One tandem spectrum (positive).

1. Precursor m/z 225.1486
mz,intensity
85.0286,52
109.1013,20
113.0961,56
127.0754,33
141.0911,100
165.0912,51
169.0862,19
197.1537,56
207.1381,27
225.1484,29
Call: The ion is C13H21O3+. Estimated probability 0.99. Observed at 440 s.
Assigned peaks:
  85.0286 = C4H5O2+
  109.1013 = C8H13+
  113.0961 = C7H13O+
  127.0754 = C7H11O2+ (C6H10O lost)
  141.0911 = C8H13O2+ (C5H8O lost)
  165.0912 = C10H13O2+ (C3H8O lost)
  169.0862 = C9H13O3+ (C4H8 lost)
  197.1537 = C12H21O2+ (CO lost)
  207.1381 = C13H19O2+ (H2O lost)
  225.1484 = C13H21O3+ precursor

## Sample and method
Source given for the study: Ocean Environmental Samples
Mass spectrometer: Q Exactive
Method: Q Exactive LC-MS
Study: 220420 PlumesBlooms EnvMetabOrbi
